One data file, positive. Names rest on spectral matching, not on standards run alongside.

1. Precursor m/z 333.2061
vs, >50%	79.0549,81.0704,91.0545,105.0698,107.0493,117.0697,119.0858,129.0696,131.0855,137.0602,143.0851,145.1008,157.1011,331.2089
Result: Composition C20H29O4+; not identified further. (p = 1.00). Retention 284 s.
Peak assignments: 79.0549 C6H7+; 81.0704 C6H9+; 91.0545 C7H7+; 105.0698 C8H9+; 107.0493 C7H7O+; 117.0697 C9H9+; 119.0858 C9H11+; 129.0696 C10H9+; 131.0855 C10H11+; 137.0602 C8H9O2+; 143.0851 C11H11+; 145.1008 C11H13+; 157.1011 C12H13+

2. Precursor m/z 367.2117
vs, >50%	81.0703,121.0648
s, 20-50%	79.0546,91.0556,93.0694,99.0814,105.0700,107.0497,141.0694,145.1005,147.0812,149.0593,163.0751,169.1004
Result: Composition C20H31O6+; not identified further. (p = 1.00). Retention 281 s.
Peak assignments: 79.0546 C6H7+; 81.0703 C6H9+; 93.0694 C7H9+; 99.0814 C6H11O+; 105.0700 C8H9+; 107.0497 C7H7O+; 121.0648 C8H9O+; 141.0694 C11H9+; 145.1005 C11H13+; 147.0812 C10H11O+; 149.0593 C9H9O2+; 163.0751 C10H11O2+; 169.1004 C13H13+

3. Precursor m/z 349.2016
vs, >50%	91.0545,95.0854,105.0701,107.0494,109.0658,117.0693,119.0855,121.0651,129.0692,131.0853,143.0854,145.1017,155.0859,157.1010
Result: C20H29O5+; most likely C20H28O5 as [M+H]+. No structure assigned. (p = 0.71). Retention 257 s.
Peak assignments: 91.0545 C7H7+; 95.0854 C7H11+; 105.0701 C8H9+; 107.0494 C7H7O+; 109.0658 C7H9O+; 117.0693 C9H9+; 119.0855 C9H11+; 121.0651 C8H9O+; 129.0692 C10H9+; 131.0853 C10H11+; 143.0854 C11H11+; 145.1017 C11H13+; 155.0859 C12H11+; 157.1010 C12H13+
Structure candidates for C20H28O5 [M+H]+, most likely first: CCC=CCC1C(=O)C=CC1(CCCCC1CCC(=O)O1)OC(C)=O (7%); other (93%)

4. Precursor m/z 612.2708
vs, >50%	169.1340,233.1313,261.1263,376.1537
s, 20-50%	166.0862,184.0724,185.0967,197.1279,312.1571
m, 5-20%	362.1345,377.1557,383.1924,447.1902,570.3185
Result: C27H42N5O9S+; most likely C27H41N5O9S as [M+H]+. No structure assigned. Likely class: Carboxylic acids and derivatives. (p = 0.91). Retention 247 s.
Peak assignments: 166.0862 C9H12NO2+; 169.1340 C9H17N2O+; 184.0724 C7H10N3O3+; 185.0967 C13H13O+; 197.1279 C10H17N2O2+; 233.1313 C10H21N2O2S+; 376.1537 C15H26N3O6S+; 383.1924 C17H27N4O6+

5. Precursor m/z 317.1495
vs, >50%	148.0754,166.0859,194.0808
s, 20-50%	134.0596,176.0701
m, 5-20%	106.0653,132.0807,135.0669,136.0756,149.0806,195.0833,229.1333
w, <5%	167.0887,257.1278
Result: C17H21N2O4+; most likely C17H20N2O4 as [M+H]+. No structure assigned. (p = 0.86). Retention 281 s.
Peak assignments: 106.0653 C7H8N+; 132.0807 C9H10N+; 134.0596 C8H8NO+; 136.0756 C8H10NO+; 148.0754 C9H10NO+; 166.0859 C9H12NO2+; 176.0701 C10H10NO2+; 194.0808 C10H12NO3+; 229.1333 C14H17N2O+ (C3H4O3 lost)
Structure candidates for C17H20N2O4 [M+H]+, most likely first: Cc1c(C=O)[nH]c(Cc2[nH]c(C=O)c(C)c2CCC(=O)O)c1C (in silico) (13%); Cc1c(C=O)[nH]c(Cc2[nH]c(C=O)c(CCC(=O)O)c2C)c1C (in silico) (3%); other (84%)

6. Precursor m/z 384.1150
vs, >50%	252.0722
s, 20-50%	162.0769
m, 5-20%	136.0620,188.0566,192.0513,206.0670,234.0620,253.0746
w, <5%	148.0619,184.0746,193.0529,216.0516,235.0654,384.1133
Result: [M+H]+ of S-N6-succinyladenosine (C14H17N5O8); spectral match. O=C(O)CC(Nc1ncnc2c1ncn2C1OC(CO)C(O)C1O)C(=O)O. Belongs to Nucleosides, nucleotides, and analogues / Purine nucleosides. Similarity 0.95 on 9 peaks. Retention 182 s.
Peak assignments: 136.0620 C5H6N5+ protonated adenine; 148.0619 C6H6N5+; 188.0566 C8H6N5O+; 216.0516 C9H6N5O2+; 252.0722 C9H10N5O4+ from *n1cnc2c(NC(CC(=O)O)C(=O)O)ncnc21; 384.1133 precursor

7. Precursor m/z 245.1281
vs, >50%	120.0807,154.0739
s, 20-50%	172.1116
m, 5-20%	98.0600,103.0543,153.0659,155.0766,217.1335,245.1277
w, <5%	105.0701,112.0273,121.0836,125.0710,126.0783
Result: Composition C14H17N2O2+; not identified further. Likely class: Carboxylic acids and derivatives. (p = 1.00). Retention 254 s.
Peak assignments: 98.0600 C5H8NO+; 103.0543 C8H7+; 120.0807 C8H10N+; 153.0659 C7H9N2O2+ (C7H8 lost); 154.0739 C7H10N2O2+•; 172.1116 C12H14N+ (C2H3NO2 lost); 217.1335 C13H17N2O+ (CO lost); 245.1277 precursor

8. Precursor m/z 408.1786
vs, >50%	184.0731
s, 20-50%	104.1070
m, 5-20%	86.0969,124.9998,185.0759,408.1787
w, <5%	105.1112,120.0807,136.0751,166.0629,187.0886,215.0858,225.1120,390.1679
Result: Best formula C17H22FN7O4 as [M+H]+; not identified further. Retention 228 s.
Peak assignments: 86.0969 C5H12N+; 104.1070 C5H14NO+; 184.0731 C4H11FN3O4+; 225.1120 C12H17O4+; 408.1787 precursor

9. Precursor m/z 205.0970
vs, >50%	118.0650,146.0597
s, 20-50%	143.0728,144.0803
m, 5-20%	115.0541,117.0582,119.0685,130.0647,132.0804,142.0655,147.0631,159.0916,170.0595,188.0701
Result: Putatively Tryptophan (C11H12N2O2, [M+H]+): NC(Cc1c[nH]c2ccccc12)C(=O)O Isomers are not excluded. Compound class: Organoheterocyclic compounds / Indoles and derivatives. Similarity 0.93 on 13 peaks. Retention 185 s.
Peak assignments: 115.0541 C9H7+ (C2H6N2O2 lost); 117.0582 C8H7N+•; 118.0650 C8H8N+ from *c1c[nH]c2ccccc12; 130.0647 C9H8N+ indolylmethyl (quinolinium); 132.0804 C9H10N+ from *Cc1c[nH]c2ccccc12; 142.0655 C10H8N+ (CH5NO2 lost); 143.0728 C10H9N+•; 144.0803 C10H10N+ (CH3NO2 lost); 146.0597 C9H8NO+ (C2H5NO lost); 159.0916 C10H11N2+ tryptophan immonium; 170.0595 C11H8NO+ (H2O + NH3 lost); 188.0701 C11H10NO2+ (NH3 lost)

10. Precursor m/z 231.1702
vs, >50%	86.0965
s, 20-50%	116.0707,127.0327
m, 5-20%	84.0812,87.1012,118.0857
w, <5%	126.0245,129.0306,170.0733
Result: C11H23N2O3+; most likely C11H22N2O3 as [M+H]+. No structure assigned. Likely class: Carboxylic acids and derivatives. (p = 0.95). Retention 187 s.
Peak assignments: 84.0812 C5H10N+; 86.0965 C5H12N+; 116.0707 C5H10NO2+; 118.0857 C5H12NO2+
Structure candidates for C11H22N2O3 [M+H]+, most likely first: CCCCNCC(=O)NC(C(=O)O)C(C)C (30%); Leucylvaline, CC(C)CC(N)C(=O)NC(C(=O)O)C(C)C (12%); H-Ile-Val-OH, CCC(C)C(N)C(=O)NC(C(=O)O)C(C)C (7%); Valylleucine, CC(C)CC(NC(=O)C(N)C(C)C)C(=O)O (4%); other (47%)

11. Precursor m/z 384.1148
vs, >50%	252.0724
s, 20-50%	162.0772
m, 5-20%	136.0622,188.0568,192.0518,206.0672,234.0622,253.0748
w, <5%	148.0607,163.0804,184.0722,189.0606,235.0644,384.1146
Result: Neutral formula C14H17N5O8 ([M+H]+); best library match S-N6-succinyladenosine, SMILES O=C(O)CC(Nc1ncnc2c1ncn2C1OC(CO)C(O)C1O)C(=O)O. Isomers are not excluded. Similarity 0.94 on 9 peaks. Retention 183 s.
Peak assignments: 136.0622 C5H6N5+ protonated adenine; 148.0607 C5H10NO4+; 162.0772 C7H8N5+; 188.0568 C8H6N5O+; 192.0518 C7H6N5O2+; 206.0672 C8H8N5O2+; 234.0622 C9H8N5O3+; 252.0724 C9H10N5O4+ from *n1cnc2c(NC(CC(=O)O)C(=O)O)ncnc21; 384.1146 precursor

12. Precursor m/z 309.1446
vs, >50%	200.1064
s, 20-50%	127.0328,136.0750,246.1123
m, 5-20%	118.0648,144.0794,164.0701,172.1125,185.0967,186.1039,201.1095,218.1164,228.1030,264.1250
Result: Composition C15H21N2O5+; not identified further. (p = 0.93). Retention 205 s.
Peak assignments: 118.0648 C8H8N+; 136.0750 C8H10NO+; 164.0701 C9H10NO2+; 172.1125 C12H14N+; 185.0967 C13H13O+; 186.1039 C13H14O+•; 200.1064 C13H14NO+; 228.1030 C14H14NO2+ (CH7NO3 lost); 246.1123 C14H16NO3+ (CH5NO2 lost)

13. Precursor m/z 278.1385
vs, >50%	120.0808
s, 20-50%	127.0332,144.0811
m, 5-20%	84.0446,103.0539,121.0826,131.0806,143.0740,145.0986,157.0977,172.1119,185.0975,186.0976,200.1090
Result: C15H20NO4+; most likely C15H19NO4 as [M+H]+. No structure assigned. Likely class: Carboxylic acids and derivatives. (p = 0.91). Retention 245 s.
Peak assignments: 84.0446 C4H6NO+; 103.0539 C8H7+; 120.0808 C8H10N+; 144.0811 C10H10N+; 172.1119 C12H14N+

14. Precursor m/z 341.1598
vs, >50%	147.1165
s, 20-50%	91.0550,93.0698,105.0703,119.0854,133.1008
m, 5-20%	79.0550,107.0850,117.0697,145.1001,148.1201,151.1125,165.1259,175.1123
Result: C17H25O7+; most likely C17H24O7 as [M+H]+. No structure assigned. (p = 0.94). Retention 239 s.
Peak assignments: 79.0550 C6H7+; 91.0550 C7H7+; 93.0698 C7H9+; 105.0703 C8H9+; 107.0850 C8H11+; 117.0697 C9H9+; 119.0854 C9H11+; 133.1008 C10H13+; 147.1165 C11H15+; 151.1125 C10H15O+; 175.1123 C12H15O+

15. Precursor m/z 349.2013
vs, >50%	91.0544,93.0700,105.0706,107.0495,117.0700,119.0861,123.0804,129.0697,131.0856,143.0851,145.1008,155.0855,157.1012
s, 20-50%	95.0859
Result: C20H28O5, [M+H]+: 2(3H)-Furanone, 5-[4-[1-(acetyloxy)-4-oxo-5-[(2Z)-2-penten-1-yl]-2-cyclopenten-1-yl]butyl]dihydro- or an isomer (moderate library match). CCC=CCC1C(=O)C=CC1(CCCCC1CCC(=O)O1)OC(C)=O. Compound class: Fatty Acyls. Retention 256 s.
Peak assignments: 91.0544 C7H7+; 93.0700 C7H9+; 95.0859 C7H11+; 105.0706 C8H9+; 107.0495 C7H7O+; 117.0700 C9H9+; 119.0861 C9H11+; 123.0804 C8H11O+; 129.0697 C10H9+; 131.0856 C10H11+; 143.0851 C11H11+; 145.1008 C11H13+; 155.0855 C12H11+; 157.1012 C12H13+

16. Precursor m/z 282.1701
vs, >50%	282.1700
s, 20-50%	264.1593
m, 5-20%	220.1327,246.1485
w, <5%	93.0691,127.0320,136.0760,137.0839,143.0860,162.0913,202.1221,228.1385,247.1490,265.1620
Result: C15H24NO4+; most likely C15H23NO4 as [M+H]+. No structure assigned. (p = 0.82). Retention 220 s.
Peak assignments: 93.0691 C7H9+; 136.0760 C8H10NO+; 137.0839 C8H11NO+•; 143.0860 C11H11+; 162.0913 C10H12NO+; 202.1221 C13H16NO+ (C2H8O3 lost); 220.1327 C13H18NO2+ (C2H6O2 lost); 228.1385 C15H18NO+ (3 H2O lost); 246.1485 C15H20NO2+ (2 H2O lost); 264.1593 C15H22NO3+ (H2O lost); 282.1700 precursor
Structure candidates for C15H23NO4 [M+H]+, most likely first: 11-azaartemisinin, CC1CCC2C(C)C(O)=NC3OC4(C)CCC1C32OO4 (6%); Cycloheximide, CC1CC(C)C(=O)C(C(O)CC2CC(=O)NC(=O)C2)C1 (4%); other (90%)

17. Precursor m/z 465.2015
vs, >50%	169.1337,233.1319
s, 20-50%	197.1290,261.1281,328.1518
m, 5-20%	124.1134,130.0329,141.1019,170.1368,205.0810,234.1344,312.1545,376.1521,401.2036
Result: C18H33N4O8S+; most likely C18H32N4O8S as [M+H]+. No structure assigned. Likely class: Polypeptides. (p = 0.95). Retention 190 s.
Peak assignments: 130.0329 C5H8NOS+; 141.1019 C7H13N2O+; 169.1337 C9H17N2O+; 197.1290 C10H17N2O2+; 205.0810 C7H13N2O5+; 261.1281 C11H21N2O3S+; 312.1545 C14H22N3O5+; 376.1521 C15H26N3O6S+ (C3H7NO2 lost); 401.2036 C17H29N4O7+ (CH4OS lost)

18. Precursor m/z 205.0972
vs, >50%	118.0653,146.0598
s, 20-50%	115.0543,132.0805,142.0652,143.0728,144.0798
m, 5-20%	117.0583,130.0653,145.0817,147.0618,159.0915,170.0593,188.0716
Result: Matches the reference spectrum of Tryptophan. Formula C11H12N2O2, ion [M+H]+, structure c1cccc2[nH]cc(CC(N)C(=O)O)c12. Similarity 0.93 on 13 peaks. Retention 187 s.
Peak assignments: 115.0543 C9H7+ (C2H6N2O2 lost); 118.0653 C8H8N+ from *c1c[nH]c2ccccc12; 130.0653 C9H8N+ indolylmethyl (quinolinium); 132.0805 C9H10N+ from *Cc1c[nH]c2ccccc12; 142.0652 C10H8N+ (CH5NO2 lost); 143.0728 C10H9N+•; 144.0798 C10H10N+ (CH3NO2 lost); 146.0598 C9H8NO+ (C2H5NO lost); 159.0915 C10H11N2+ tryptophan immonium; 170.0593 C11H8NO+ (H2O + NH3 lost); 188.0716 C11H10NO2+ (NH3 lost)

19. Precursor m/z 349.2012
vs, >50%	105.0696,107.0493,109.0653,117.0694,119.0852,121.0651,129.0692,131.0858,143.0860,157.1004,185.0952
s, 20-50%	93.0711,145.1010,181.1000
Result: C20H29O5+; most likely C20H28O5 as [M+H]+. No structure assigned. (p = 0.71). Retention 281 s.
Peak assignments: 105.0696 C8H9+; 107.0493 C7H7O+; 109.0653 C7H9O+; 117.0694 C9H9+; 119.0852 C9H11+; 121.0651 C8H9O+; 129.0692 C10H9+; 131.0858 C10H11+; 143.0860 C11H11+; 145.1010 C11H13+; 157.1004 C12H13+; 185.0952 C13H13O+
Structure candidates for C20H28O5 [M+H]+, most likely first: CCC=CCC1C(=O)C=CC1(CCCCC1CCC(=O)O1)OC(C)=O (7%); other (93%)

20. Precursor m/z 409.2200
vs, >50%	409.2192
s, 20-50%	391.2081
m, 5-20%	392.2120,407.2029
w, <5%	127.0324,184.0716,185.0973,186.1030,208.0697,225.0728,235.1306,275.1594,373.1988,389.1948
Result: C20H34NaO7+; most likely C20H34O7 as [M+Na]+. No structure assigned. (p = 0.97). Retention 251 s.
Peak assignments: 225.0728 C9H14NaO5+; 235.1306 C12H20NaO3+; 391.2081 C20H32NaO6+ (H2O lost); 409.2192 precursor

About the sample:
Organism or sample type: Halymenia
Acquired on: maXis
Preparation in this study: 50% methanol/water extracts of dried seaweed; LC-MS/MS on a Bruker maXis qTOF.
This injection: extract: 50% methanol/water; material: seaweed thallus
Title: Macroalgae samples from Kona, HI
